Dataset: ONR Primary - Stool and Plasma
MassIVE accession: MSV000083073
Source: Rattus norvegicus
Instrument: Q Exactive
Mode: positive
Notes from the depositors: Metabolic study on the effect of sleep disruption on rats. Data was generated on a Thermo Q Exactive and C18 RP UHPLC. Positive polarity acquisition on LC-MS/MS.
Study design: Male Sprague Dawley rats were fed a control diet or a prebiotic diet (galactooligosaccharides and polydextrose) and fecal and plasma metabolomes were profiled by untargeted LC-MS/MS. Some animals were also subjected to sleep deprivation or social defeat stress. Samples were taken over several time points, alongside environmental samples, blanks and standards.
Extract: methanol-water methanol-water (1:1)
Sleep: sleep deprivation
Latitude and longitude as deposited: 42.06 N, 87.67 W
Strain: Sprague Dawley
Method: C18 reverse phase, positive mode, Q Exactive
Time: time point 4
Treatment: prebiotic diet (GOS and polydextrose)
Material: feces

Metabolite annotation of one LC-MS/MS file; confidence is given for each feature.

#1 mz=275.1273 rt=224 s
peak_mz=275.127 | ab=15.8 | id=C16H19O4+ precursor,
peak_mz=257.117 | ab=12.3 | id=C16H17O3+ (loss of H2O),
peak_mz=239.107 | ab=7.5 | id=C16H15O2+ (loss of 2 H2O),
peak_mz=232.122 | ab=8.7,
peak_mz=206.118 | ab=6.8,
peak_mz=187.112 | ab=9.0 | id=C13H15O+ (loss of C3H4O3),
peak_mz=179.071 | ab=25.0 | id=C10H11O3+ (loss of C6H8O),
peak_mz=161.060 | ab=100.0 | id=C10H9O2+,
peak_mz=150.091 | ab=8.8,
peak_mz=149.096 | ab=6.2 | id=C10H13O+,
peak_mz=145.101 | ab=8.5 | id=C11H13+,
peak_mz=135.081 | ab=12.2 | id=C9H11O+,
peak_mz=133.102 | ab=6.3 | id=C10H13+,
peak_mz=133.065 | ab=19.8 | id=C9H9O+,
peak_mz=121.101 | ab=6.6 | id=C9H13+,
peak_mz=107.086 | ab=7.1 | id=C8H11+,
peak_mz=105.070 | ab=12.2 | id=C8H9+,
peak_mz=99.044 | ab=8.3 | id=C5H7O2+,
peak_mz=97.066 | ab=6.5 | id=C6H9O+,
peak_mz=95.086 | ab=10.7 | id=C7H11+,
peak_mz=81.070 | ab=6.0 | id=C6H9+,
peak_mz=67.055 | ab=6.1 | id=C5H7+
Annotation?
The ion is C16H19O4+.

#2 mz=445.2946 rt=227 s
peak_mz=445.301 | ab=100.0 | id=C27H41O5+ precursor,
peak_mz=427.284 | ab=82.5 | id=C27H39O4+ (loss of H2O),
peak_mz=409.274 | ab=52.8 | id=C27H37O3+ (loss of 2 H2O),
peak_mz=381.280 | ab=35.9 | id=C26H37O2+ (loss of CH2O2 + H2O),
peak_mz=227.141 | ab=23.8,
peak_mz=171.117 | ab=33.1 | id=C13H15+,
peak_mz=159.116 | ab=26.1,
peak_mz=157.102 | ab=38.3 | id=C12H13+,
peak_mz=147.117 | ab=32.7 | id=C11H15+,
peak_mz=145.101 | ab=36.4 | id=C11H13+,
peak_mz=133.101 | ab=22.1 | id=C10H13+,
peak_mz=123.117 | ab=27.0 | id=C9H15+,
peak_mz=121.102 | ab=58.9 | id=C9H13+,
peak_mz=119.086 | ab=37.7 | id=C9H11+,
peak_mz=109.102 | ab=29.2 | id=C8H13+,
peak_mz=107.086 | ab=43.5 | id=C8H11+,
peak_mz=99.081 | ab=23.2 | id=C6H11O+,
peak_mz=95.086 | ab=42.5 | id=C7H11+,
peak_mz=93.070 | ab=27.7 | id=C7H9+,
peak_mz=81.071 | ab=59.3 | id=C6H9+,
peak_mz=69.071 | ab=25.5 | id=C5H9+,
peak_mz=67.055 | ab=22.4 | id=C5H7+
Identity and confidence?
The ion is C27H41O5+.

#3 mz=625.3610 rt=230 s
peak_mz=593.333 | ab=25.7 | id=C33H45N4O6+ (loss of CH4O),
peak_mz=540.178 | ab=9.5,
peak_mz=469.252 | ab=10.8,
peak_mz=468.250 | ab=84.4 | id=C26H34N3O5+,
peak_mz=397.172 | ab=8.9 | id=C17H25N4O7+,
peak_mz=345.176 | ab=9.2,
peak_mz=344.172 | ab=100.0 | id=C16H26NO7+,
peak_mz=343.165 | ab=42.5 | id=C19H23N2O4+,
peak_mz=329.151 | ab=14.1 | id=C18H21N2O4+,
peak_mz=301.155 | ab=34.2 | id=C17H21N2O3+,
peak_mz=289.156 | ab=12.2 | id=C16H21N2O3+,
peak_mz=285.160 | ab=8.5 | id=C17H21N2O2+,
peak_mz=180.103 | ab=15.2 | id=C10H14NO2+,
peak_mz=140.068 | ab=35.8,
peak_mz=126.092 | ab=10.3 | id=C7H12NO+,
peak_mz=83.086 | ab=11.9 | id=C6H11+,
peak_mz=55.055 | ab=6.1 | id=C4H7+
Best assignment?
Ion C34H49N4O7+, likely [M+H]+ of C34H48N4O7; structure open.

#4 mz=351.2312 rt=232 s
peak_mz=351.232 | ab=100.0 | id=C24H31O2+ precursor,
peak_mz=333.222 | ab=15.6 | id=C24H29O+ (loss of H2O),
peak_mz=315.210 | ab=9.5,
peak_mz=251.179 | ab=10.2,
peak_mz=250.172 | ab=8.4,
peak_mz=237.164 | ab=14.8 | id=C18H21+,
peak_mz=235.148 | ab=6.4 | id=C18H19+,
peak_mz=223.148 | ab=16.3 | id=C17H19+,
peak_mz=221.133 | ab=4.7 | id=C17H17+,
peak_mz=211.149 | ab=9.6 | id=C16H19+,
peak_mz=209.133 | ab=44.4 | id=C16H17+,
peak_mz=197.133 | ab=15.8 | id=C15H17+,
peak_mz=195.117 | ab=23.7 | id=C15H15+,
peak_mz=183.117 | ab=18.8 | id=C14H15+,
peak_mz=171.117 | ab=11.4 | id=C13H15+,
peak_mz=169.102 | ab=4.1 | id=C13H13+,
peak_mz=158.105 | ab=5.7,
peak_mz=157.101 | ab=89.6 | id=C12H13+,
peak_mz=155.086 | ab=10.5 | id=C12H11+,
peak_mz=121.101 | ab=6.8 | id=C9H13+,
peak_mz=109.102 | ab=5.1 | id=C8H13+,
peak_mz=95.086 | ab=7.1 | id=C7H11+
What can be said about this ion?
The ion is C24H31O2+.

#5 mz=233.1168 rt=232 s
peak_mz=233.117 | ab=79.1 | id=C14H17O3+ precursor,
peak_mz=216.110 | ab=6.9,
peak_mz=215.107 | ab=78.5 | id=C14H15O2+ (loss of H2O),
peak_mz=205.122 | ab=4.7 | id=C13H17O2+ (loss of CO),
peak_mz=200.084 | ab=4.7,
peak_mz=191.107 | ab=22.4 | id=C12H15O2+ (loss of C2H2O),
peak_mz=190.095 | ab=9.0,
peak_mz=189.091 | ab=100.0 | id=C12H13O2+ (loss of C2H4O),
peak_mz=187.112 | ab=8.7 | id=C13H15O+ (loss of CH2O2),
peak_mz=177.091 | ab=17.7 | id=C11H13O2+ (loss of C3H4O),
peak_mz=175.075 | ab=9.7 | id=C11H11O2+ (loss of C3H6O),
peak_mz=163.076 | ab=8.2 | id=C10H11O2+ (loss of C4H6O),
peak_mz=159.117 | ab=7.1 | id=C12H15+ (loss of C2H2O3),
peak_mz=159.081 | ab=4.2 | id=C11H11O+ (loss of C3H6O2),
peak_mz=151.039 | ab=4.3 | id=C8H7O3+ (loss of C6H10),
peak_mz=137.060 | ab=57.8 | id=C8H9O2+ (loss of C6H8O),
peak_mz=127.076 | ab=7.6 | id=C7H11O2+,
peak_mz=109.065 | ab=11.8 | id=C7H9O+,
peak_mz=97.065 | ab=9.4 | id=C6H9O+,
peak_mz=81.071 | ab=13.9 | id=C6H9+
What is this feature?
The ion is C14H17O3+.

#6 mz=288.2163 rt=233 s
peak_mz=270.204 | ab=7.1,
peak_mz=269.190 | ab=7.4,
peak_mz=242.212 | ab=83.8 | id=C14H28NO2+ (loss of CH2O2),
peak_mz=236.892 | ab=5.7,
peak_mz=225.204 | ab=9.8,
peak_mz=224.201 | ab=100.0 | id=C14H26NO+ (loss of CH2O2 + H2O),
peak_mz=189.044 | ab=10.3,
peak_mz=186.103 | ab=6.4,
peak_mz=161.796 | ab=5.6,
peak_mz=145.101 | ab=11.7 | id=C11H13+,
peak_mz=126.091 | ab=5.5 | id=C7H12NO+,
peak_mz=109.102 | ab=6.8 | id=C8H13+,
peak_mz=105.070 | ab=6.5 | id=C8H9+,
peak_mz=95.086 | ab=11.4 | id=C7H11+,
peak_mz=93.070 | ab=9.4 | id=C7H9+,
peak_mz=86.878 | ab=5.4,
peak_mz=69.070 | ab=5.3 | id=C5H9+,
peak_mz=59.941 | ab=4.1,
peak_mz=55.891 | ab=4.4,
peak_mz=52.020 | ab=4.9
Which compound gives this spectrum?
The ion is C15H30NO4+. Likely class: Carboxylic acids and derivatives.

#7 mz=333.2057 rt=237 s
peak_mz=333.206 | ab=81.2 | id=C20H29O4+ precursor,
peak_mz=316.198 | ab=10.9,
peak_mz=315.195 | ab=100.0 | id=C20H27O3+ (loss of H2O),
peak_mz=303.196 | ab=29.0 | id=C19H27O3+ (loss of CH2O),
peak_mz=297.185 | ab=46.0 | id=C20H25O2+ (loss of 2 H2O),
peak_mz=285.185 | ab=21.0,
peak_mz=271.169 | ab=17.5,
peak_mz=269.190 | ab=29.2 | id=C19H25O+ (loss of CH2O2 + H2O),
peak_mz=251.180 | ab=31.4 | id=C19H23+ (loss of CH6O4),
peak_mz=175.112 | ab=13.1 | id=C12H15O+,
peak_mz=171.117 | ab=13.4 | id=C13H15+,
peak_mz=159.117 | ab=13.2 | id=C12H15+,
peak_mz=157.101 | ab=30.0 | id=C12H13+,
peak_mz=147.117 | ab=17.1 | id=C11H15+,
peak_mz=145.101 | ab=20.0 | id=C11H13+,
peak_mz=133.101 | ab=21.5 | id=C10H13+,
peak_mz=131.086 | ab=22.8 | id=C10H11+,
peak_mz=119.086 | ab=11.8 | id=C9H11+,
peak_mz=107.086 | ab=18.4 | id=C8H11+,
peak_mz=105.070 | ab=32.2 | id=C8H9+,
peak_mz=95.086 | ab=14.5,
peak_mz=81.071 | ab=15.2 | id=C6H9+
Best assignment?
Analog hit: 14-Hydroxy-Parthenolide | C=C1C(=O)OC2C1CCC(CO)=CCCC1(C)OC21 | [M+H]+ | delta +68.0626 | +C5H8. Likely C20H28O4, observed as [M+H]+. The scaffold is a hypothesis.

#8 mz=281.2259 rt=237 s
peak_mz=281.226 | ab=100.0 | id=C21H29+ precursor,
peak_mz=253.195 | ab=4.8 | id=C19H25+ (loss of C2H4),
peak_mz=225.163 | ab=6.2 | id=C17H21+ (loss of C4H8),
peak_mz=211.149 | ab=7.0 | id=C16H19+ (loss of C5H10),
peak_mz=199.148 | ab=9.1 | id=C15H19+ (loss of C6H10),
peak_mz=197.133 | ab=6.5 | id=C15H17+ (loss of C6H12),
peak_mz=187.149 | ab=7.4 | id=C14H19+ (loss of C7H10),
peak_mz=185.133 | ab=9.3 | id=C14H17+ (loss of C7H12),
peak_mz=183.118 | ab=5.6 | id=C14H15+ (loss of C7H14),
peak_mz=173.132 | ab=6.4,
peak_mz=159.117 | ab=12.1 | id=C12H15+,
peak_mz=157.102 | ab=5.5 | id=C12H13+,
peak_mz=147.118 | ab=6.3 | id=C11H15+,
peak_mz=145.101 | ab=7.2 | id=C11H13+,
peak_mz=133.101 | ab=8.0 | id=C10H13+,
peak_mz=123.117 | ab=5.9 | id=C9H15+,
peak_mz=109.102 | ab=8.0 | id=C8H13+,
peak_mz=105.070 | ab=5.7 | id=C8H9+,
peak_mz=95.086 | ab=12.3 | id=C7H11+,
peak_mz=93.071 | ab=4.0 | id=C7H9+,
peak_mz=56.966 | ab=3.9
What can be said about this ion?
The ion is C21H29+.

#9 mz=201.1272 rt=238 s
peak_mz=201.128 | ab=100.0 | id=C14H17O+ precursor,
peak_mz=183.118 | ab=15.9 | id=C14H15+ (loss of H2O),
peak_mz=173.133 | ab=12.6 | id=C13H17+ (loss of CO),
peak_mz=173.096 | ab=8.5 | id=C12H13O+ (loss of C2H4),
peak_mz=159.117 | ab=26.6 | id=C12H15+ (loss of C2H2O),
peak_mz=159.080 | ab=11.6 | id=C11H11O+ (loss of C3H6),
peak_mz=159.008 | ab=6.7,
peak_mz=157.102 | ab=8.1 | id=C12H13+ (loss of C2H4O),
peak_mz=145.101 | ab=9.8 | id=C11H13+ (loss of C3H4O),
peak_mz=145.065 | ab=11.7 | id=C10H9O+ (loss of C4H8),
peak_mz=131.086 | ab=9.3 | id=C10H11+ (loss of C4H6O),
peak_mz=119.086 | ab=12.2 | id=C9H11+ (loss of C5H6O),
peak_mz=105.071 | ab=12.8 | id=C8H9+ (loss of C6H8O),
peak_mz=81.071 | ab=9.0 | id=C6H9+,
peak_mz=79.055 | ab=5.8 | id=C6H7+
What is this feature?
The ion is C14H17O+.

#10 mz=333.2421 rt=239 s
peak_mz=333.242 | ab=100.0 | id=C21H33O3+ precursor,
peak_mz=315.232 | ab=35.8 | id=C21H31O2+ (loss of H2O),
peak_mz=315.195 | ab=12.8,
peak_mz=297.221 | ab=20.6 | id=C21H29O+ (loss of 2 H2O),
peak_mz=279.211 | ab=12.7 | id=C21H27+ (loss of 3 H2O),
peak_mz=255.211 | ab=7.1 | id=C19H27+ (loss of C2H6O3),
peak_mz=159.117 | ab=15.0 | id=C12H15+,
peak_mz=157.101 | ab=8.8 | id=C12H13+,
peak_mz=149.133 | ab=16.8 | id=C11H17+,
peak_mz=147.117 | ab=16.9 | id=C11H15+,
peak_mz=145.101 | ab=11.7 | id=C11H13+,
peak_mz=135.117 | ab=14.5 | id=C10H15+,
peak_mz=133.101 | ab=16.3 | id=C10H13+,
peak_mz=131.086 | ab=8.4 | id=C10H11+,
peak_mz=121.101 | ab=11.6 | id=C9H13+,
peak_mz=119.086 | ab=9.2 | id=C9H11+,
peak_mz=109.102 | ab=9.8 | id=C8H13+,
peak_mz=107.086 | ab=14.5 | id=C8H11+,
peak_mz=105.070 | ab=11.2 | id=C8H9+,
peak_mz=95.086 | ab=14.1 | id=C7H11+,
peak_mz=93.070 | ab=11.7 | id=C7H9+,
peak_mz=81.071 | ab=12.7 | id=C6H9+
Which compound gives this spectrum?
Ion C21H33O3+, likely [M+H]+ of C21H32O3; structure open.
Ranked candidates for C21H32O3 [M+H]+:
- Alfaxalone, CC(=O)C1CCC2C3CCC4CC(O)CCC4(C)C3C(=O)CC12C: 43%
- CC12CCC(O)CC1CCC1C2=CCC2(C)C(C(=O)CO)CCC12: 15%
- CC(=O)C12OC1CC1C3CCC4CC(O)CCC4(C)C3CCC12C: 4%
- CC12CC3OC3CC1CCC1C2CCC2(C)C(C(=O)CO)CCC12: 3%
- other: 35%

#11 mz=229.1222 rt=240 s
peak_mz=229.123 | ab=100.0 | id=C15H17O2+ precursor,
peak_mz=211.148 | ab=8.0,
peak_mz=211.113 | ab=18.8 | id=C15H15O+ (loss of H2O),
peak_mz=201.128 | ab=28.6 | id=C14H17O+ (loss of CO),
peak_mz=187.112 | ab=40.0 | id=C13H15O+ (loss of C2H2O),
peak_mz=186.102 | ab=6.1,
peak_mz=185.096 | ab=56.5 | id=C13H13O+ (loss of C2H4O),
peak_mz=183.117 | ab=15.4 | id=C14H15+ (loss of CH2O2),
peak_mz=173.132 | ab=5.7 | id=C13H17+ (loss of C2O2),
peak_mz=173.096 | ab=10.0 | id=C12H13O+ (loss of C3H4O),
peak_mz=172.088 | ab=7.1 | id=C12H12O+•,
peak_mz=169.102 | ab=13.3 | id=C13H13+ (loss of C2H4O2),
peak_mz=159.117 | ab=8.6 | id=C12H15+ (loss of C3H2O2),
peak_mz=159.080 | ab=5.9 | id=C11H11O+ (loss of C4H6O),
peak_mz=145.065 | ab=12.8 | id=C10H9O+ (loss of C5H8O),
peak_mz=133.065 | ab=8.9 | id=C9H9O+ (loss of C6H8O),
peak_mz=127.076 | ab=5.5 | id=C7H11O2+,
peak_mz=121.066 | ab=5.8 | id=C8H9O+,
peak_mz=105.071 | ab=5.7 | id=C8H9+,
peak_mz=93.071 | ab=8.4 | id=C7H9+,
peak_mz=81.071 | ab=9.1 | id=C6H9+,
peak_mz=70.066 | ab=12.1
What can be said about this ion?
Formula only (level 4): ion C15H17O2+; adduct uncertain.

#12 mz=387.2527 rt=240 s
peak_mz=387.253 | ab=100.0 | id=C24H35O4+ precursor,
peak_mz=369.242 | ab=74.7 | id=C24H33O3+ (loss of H2O),
peak_mz=351.231 | ab=53.4 | id=C24H31O2+ (loss of 2 H2O),
peak_mz=333.222 | ab=16.8 | id=C24H29O+ (loss of 3 H2O),
peak_mz=271.206 | ab=16.5 | id=C19H27O+,
peak_mz=253.195 | ab=19.6 | id=C19H25+,
peak_mz=211.148 | ab=10.6 | id=C16H19+,
peak_mz=209.133 | ab=11.5 | id=C16H17+,
peak_mz=197.133 | ab=12.3 | id=C15H17+,
peak_mz=175.112 | ab=11.2 | id=C12H15O+,
peak_mz=159.117 | ab=14.7 | id=C12H15+,
peak_mz=157.102 | ab=16.3 | id=C12H13+,
peak_mz=147.117 | ab=11.6 | id=C11H15+,
peak_mz=145.101 | ab=17.9 | id=C11H13+,
peak_mz=143.086 | ab=11.3 | id=C11H11+,
peak_mz=133.101 | ab=14.1 | id=C10H13+,
peak_mz=131.086 | ab=14.6 | id=C10H11+,
peak_mz=119.086 | ab=10.9 | id=C9H11+,
peak_mz=107.086 | ab=11.9 | id=C8H11+,
peak_mz=95.086 | ab=16.5 | id=C7H11+,
peak_mz=93.071 | ab=14.2 | id=C7H9+,
peak_mz=81.071 | ab=14.6 | id=C6H9+
Identity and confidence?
The ion is C24H35O4+.
Ranked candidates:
- 6,7-diketolithocholic acid, CC(CCC(=O)O)C1CCC2C3C(=O)C(=O)C4CC(O)CCC4(C)C3CCC12C as [M+H-H2O]+: 8%
- CC(C=CC(=O)O)C1CCC2C3C(=O)C=C4CC(O)CCC4(C)C3CCC12C as [M+H]+ (in silico): 6%
- 1,7-Dioxo-5beta-chol-2-en-24-oic acid, CC(CCC(=O)O)C1CCC2C3C(=O)CC4CC=CC(=O)C4(C)C3CCC12C as [M+H]+: 4%
- other: 82%

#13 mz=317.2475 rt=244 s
peak_mz=317.248 | ab=100.0 | id=C21H33O2+ precursor,
peak_mz=299.237 | ab=66.3 | id=C21H31O+ (loss of H2O),
peak_mz=299.165 | ab=19.7,
peak_mz=281.227 | ab=55.8 | id=C21H29+ (loss of 2 H2O),
peak_mz=203.107 | ab=38.9 | id=C13H15O2+,
peak_mz=187.148 | ab=49.0 | id=C14H19+,
peak_mz=185.133 | ab=22.1 | id=C14H17+,
peak_mz=175.149 | ab=21.2 | id=C13H19+,
peak_mz=173.132 | ab=20.6 | id=C13H17+,
peak_mz=161.132 | ab=43.3 | id=C12H17+,
peak_mz=159.117 | ab=24.7 | id=C12H15+,
peak_mz=147.117 | ab=33.8 | id=C11H15+,
peak_mz=145.101 | ab=24.1 | id=C11H13+,
peak_mz=135.117 | ab=45.9 | id=C10H15+,
peak_mz=133.102 | ab=33.0 | id=C10H13+,
peak_mz=121.102 | ab=27.2 | id=C9H13+,
peak_mz=119.085 | ab=22.7 | id=C9H11+,
peak_mz=109.102 | ab=24.0 | id=C8H13+,
peak_mz=107.086 | ab=29.9 | id=C8H11+,
peak_mz=95.086 | ab=61.0 | id=C7H11+,
peak_mz=93.070 | ab=25.9 | id=C7H9+,
peak_mz=81.071 | ab=34.0 | id=C6H9+
Best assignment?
The ion is C21H33O2+.
Ranked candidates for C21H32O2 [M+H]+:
- CC(=O)C1=CCC2C3CCC4CC(O)CCC4(C)C3CCC12C: 7%
- pregn-20-yne-3,17-diol, (3alpha,5beta,17alpha)-, C#CC1(O)CCC2C3CCC4CC(O)CCC4(C)C3CCC21C: 3%
- other: 90%

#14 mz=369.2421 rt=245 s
peak_mz=369.243 | ab=100.0 | id=C24H33O3+ precursor,
peak_mz=351.233 | ab=70.5 | id=C24H31O2+ (loss of H2O),
peak_mz=333.224 | ab=19.1,
peak_mz=329.184 | ab=31.2,
peak_mz=315.211 | ab=10.8 | id=C24H27+ (loss of 3 H2O),
peak_mz=235.148 | ab=10.4 | id=C18H19+,
peak_mz=209.133 | ab=25.0 | id=C16H17+,
peak_mz=197.133 | ab=10.8 | id=C15H17+,
peak_mz=195.117 | ab=11.4 | id=C15H15+,
peak_mz=175.112 | ab=12.1 | id=C12H15O+,
peak_mz=173.133 | ab=11.0 | id=C13H17+,
peak_mz=171.117 | ab=13.8 | id=C13H15+,
peak_mz=159.117 | ab=13.7 | id=C12H15+,
peak_mz=157.102 | ab=39.3 | id=C12H13+,
peak_mz=145.101 | ab=9.8 | id=C11H13+,
peak_mz=133.102 | ab=10.8 | id=C10H13+,
peak_mz=119.086 | ab=10.2 | id=C9H11+,
peak_mz=107.086 | ab=9.7 | id=C8H11+,
peak_mz=105.070 | ab=11.1 | id=C8H9+,
peak_mz=95.086 | ab=9.7 | id=C7H11+,
peak_mz=93.071 | ab=11.8 | id=C7H9+,
peak_mz=81.071 | ab=21.8 | id=C6H9+
Annotation?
The ion is C24H33O3+.

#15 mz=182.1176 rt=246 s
peak_mz=182.118 | ab=41.9 | id=C10H16NO2+ precursor,
peak_mz=164.107 | ab=10.1 | id=C10H14NO+ (loss of H2O),
peak_mz=123.100 | ab=6.1,
peak_mz=122.097 | ab=100.0 | id=C8H12N+ (loss of C2H4O2)
Annotation?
The ion is C10H16NO2+.

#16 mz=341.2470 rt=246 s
peak_mz=341.248 | ab=100.0 | id=C23H33O2+ precursor,
peak_mz=323.237 | ab=16.5 | id=C23H31O+ (loss of H2O),
peak_mz=305.227 | ab=6.4 | id=C23H29+ (loss of 2 H2O),
peak_mz=281.226 | ab=16.8 | id=C21H29+ (loss of C2H4O2),
peak_mz=213.164 | ab=7.3 | id=C16H21+,
peak_mz=199.148 | ab=12.7 | id=C15H19+,
peak_mz=185.133 | ab=10.3 | id=C14H17+,
peak_mz=173.133 | ab=13.4 | id=C13H17+,
peak_mz=161.133 | ab=17.3 | id=C12H17+,
peak_mz=159.117 | ab=21.1 | id=C12H15+,
peak_mz=147.117 | ab=14.1 | id=C11H15+,
peak_mz=145.102 | ab=19.0 | id=C11H13+,
peak_mz=133.101 | ab=11.0 | id=C10H13+,
peak_mz=131.086 | ab=7.0 | id=C10H11+,
peak_mz=121.102 | ab=14.5 | id=C9H13+,
peak_mz=119.086 | ab=10.7 | id=C9H11+,
peak_mz=109.102 | ab=8.9 | id=C8H13+,
peak_mz=107.086 | ab=8.3 | id=C8H11+,
peak_mz=105.070 | ab=9.7 | id=C8H9+,
peak_mz=95.086 | ab=15.3 | id=C7H11+,
peak_mz=93.070 | ab=6.6 | id=C7H9+,
peak_mz=81.071 | ab=12.8 | id=C6H9+
Which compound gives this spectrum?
The ion is C23H33O2+.

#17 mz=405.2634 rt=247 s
peak_mz=405.263 | ab=100.0 | id=C24H37O5+ precursor,
peak_mz=388.257 | ab=18.4,
peak_mz=387.253 | ab=79.9 | id=C24H35O4+ (loss of H2O),
peak_mz=369.242 | ab=78.0 | id=C24H33O3+ (loss of 2 H2O),
peak_mz=351.232 | ab=80.1 | id=C24H31O2+ (loss of 3 H2O),
peak_mz=341.248 | ab=17.1 | id=C23H33O2+ (loss of CH2O2 + H2O),
peak_mz=333.220 | ab=32.8,
peak_mz=253.196 | ab=14.0 | id=C19H25+,
peak_mz=175.112 | ab=13.2 | id=C12H15O+,
peak_mz=163.112 | ab=14.4 | id=C11H15O+,
peak_mz=159.117 | ab=25.2 | id=C12H15+,
peak_mz=157.102 | ab=17.6 | id=C12H13+,
peak_mz=147.117 | ab=19.9 | id=C11H15+,
peak_mz=145.102 | ab=29.5 | id=C11H13+,
peak_mz=133.102 | ab=13.9 | id=C10H13+,
peak_mz=121.102 | ab=29.2 | id=C9H13+,
peak_mz=119.086 | ab=16.0 | id=C9H11+,
peak_mz=107.086 | ab=12.9 | id=C8H11+,
peak_mz=105.070 | ab=15.6 | id=C8H9+,
peak_mz=95.086 | ab=20.2 | id=C7H11+,
peak_mz=93.071 | ab=16.8 | id=C7H9+,
peak_mz=81.071 | ab=13.7 | id=C6H9+
Annotation?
Ion C24H37O5+, likely [M+H]+ of C24H36O5; structure open.
Ranked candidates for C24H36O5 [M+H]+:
- 12alpha-hydroxy-3,7-diketocholanic acid, CC(CCC(=O)O)C1CCC2C3C(=O)CC4CC(=O)CCC4(C)C3CC(O)C12C: 15%
- 3alpha,12alpha-Dihydroxy-6-oxo-5beta-chol-7-en-24-oic Acid, CC(CCC(=O)O)C1CCC2C3=CC(=O)C4CC(O)CCC4(C)C3CC(O)C21C: 9%
- 6,7-diketolithocholic acid, CC(CCC(=O)O)C1CCC2C3C(=O)C(=O)C4CC(O)CCC4(C)C3CCC12C: 4%
- 3alpha-Hydroxy-1,7-dioxo-5beta-cholan-24-oic Acid, CC(CCC(=O)O)C1CCC2C3C(=O)CC4CC(O)CC(=O)C4(C)C3CCC12C: 4%
- 2beta,3beta-Dihydroxy-6-oxo-5alpha-chol-7-en-24-oic acid, CC(CCC(=O)O)C1CCC2C3=CC(=O)C4CC(O)C(O)CC4(C)C3CCC21C: 3%
- other: 65%

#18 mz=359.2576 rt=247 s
peak_mz=359.258 | ab=35.0 | id=C23H35O3+ precursor,
peak_mz=342.252 | ab=11.8,
peak_mz=341.248 | ab=100.0 | id=C23H33O2+ (loss of H2O),
peak_mz=323.238 | ab=22.4 | id=C23H31O+ (loss of 2 H2O),
peak_mz=281.227 | ab=17.7,
peak_mz=213.164 | ab=15.3 | id=C16H21+,
peak_mz=199.149 | ab=19.4 | id=C15H19+,
peak_mz=193.123 | ab=11.5 | id=C12H17O2+,
peak_mz=185.133 | ab=15.8 | id=C14H17+,
peak_mz=173.133 | ab=18.2 | id=C13H17+,
peak_mz=161.133 | ab=25.4 | id=C12H17+,
peak_mz=159.117 | ab=39.3 | id=C12H15+,
peak_mz=147.117 | ab=30.0 | id=C11H15+,
peak_mz=145.101 | ab=16.8 | id=C11H13+,
peak_mz=135.117 | ab=18.5 | id=C10H15+,
peak_mz=133.101 | ab=21.4 | id=C10H13+,
peak_mz=121.101 | ab=15.2 | id=C9H13+,
peak_mz=119.086 | ab=12.6 | id=C9H11+,
peak_mz=107.086 | ab=19.7 | id=C8H11+,
peak_mz=95.086 | ab=23.4 | id=C7H11+,
peak_mz=93.070 | ab=15.5 | id=C7H9+,
peak_mz=81.070 | ab=13.6 | id=C6H9+
Annotation?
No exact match. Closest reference: Muricholic acid, CC(CCC(=O)O)C1CCC2C3C(O)C(O)C4CC(O)CCC4(C)C3CCC12C ([M+H-2H2O]+ 373.2737), shifted by -14.0157 (-CH2). That gives C23H35O3+. The formula is firmer than the structure.

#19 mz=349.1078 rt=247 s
peak_mz=349.108 | ab=100.0 | id=C16H22NaO5S+ precursor,
peak_mz=331.227 | ab=0.9,
peak_mz=313.217 | ab=0.7,
peak_mz=295.206 | ab=0.7,
peak_mz=270.120 | ab=1.7,
peak_mz=269.115 | ab=13.7 | id=C15H18NaO3+ (loss of CH4O2S),
peak_mz=249.164 | ab=0.8,
peak_mz=247.133 | ab=4.7 | id=C15H19O3+,
peak_mz=229.122 | ab=2.4 | id=C15H17O2+,
peak_mz=201.128 | ab=1.1 | id=C14H17O+,
peak_mz=187.112 | ab=1.6 | id=C13H15O+,
peak_mz=147.118 | ab=0.8 | id=C11H15+,
peak_mz=105.071 | ab=0.7 | id=C8H9+,
peak_mz=102.983 | ab=1.2 | id=CH4NaO2S+,
peak_mz=99.045 | ab=1.7 | id=C5H7O2+,
peak_mz=95.086 | ab=0.7 | id=C7H11+,
peak_mz=93.070 | ab=0.6 | id=C7H9+,
peak_mz=81.070 | ab=0.7 | id=C6H9+
What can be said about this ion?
Ion C16H22NaO5S+, likely [M+Na]+ of C16H22O5S; structure open.

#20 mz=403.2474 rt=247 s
peak_mz=403.248 | ab=100.0 | id=C24H35O5+ precursor,
peak_mz=386.243 | ab=3.1,
peak_mz=385.237 | ab=32.9,
peak_mz=368.230 | ab=3.4,
peak_mz=367.227 | ab=34.0 | id=C24H31O3+ (loss of 2 H2O),
peak_mz=357.242 | ab=5.6,
peak_mz=349.216 | ab=13.3 | id=C24H29O2+ (loss of 3 H2O),
peak_mz=339.232 | ab=5.6 | id=C23H31O2+ (loss of CH2O2 + H2O),
peak_mz=331.206 | ab=3.6 | id=C24H27O+ (loss of H8O4),
peak_mz=321.219 | ab=4.8,
peak_mz=273.148 | ab=8.6 | id=C17H21O3+,
peak_mz=255.138 | ab=6.1,
peak_mz=241.123 | ab=3.9 | id=C16H17O2+,
peak_mz=227.143 | ab=3.9 | id=C16H19O+,
peak_mz=201.128 | ab=3.6 | id=C14H17O+,
peak_mz=145.101 | ab=3.6 | id=C11H13+,
peak_mz=135.081 | ab=4.4 | id=C9H11O+,
peak_mz=119.086 | ab=3.5 | id=C9H11+,
peak_mz=107.086 | ab=3.2 | id=C8H11+,
peak_mz=105.070 | ab=3.6 | id=C8H9+,
peak_mz=95.086 | ab=3.8 | id=C7H11+,
peak_mz=93.071 | ab=4.6 | id=C7H9+
Identity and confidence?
The ion is C24H35O5+. Likely class: Steroids and steroid derivatives.
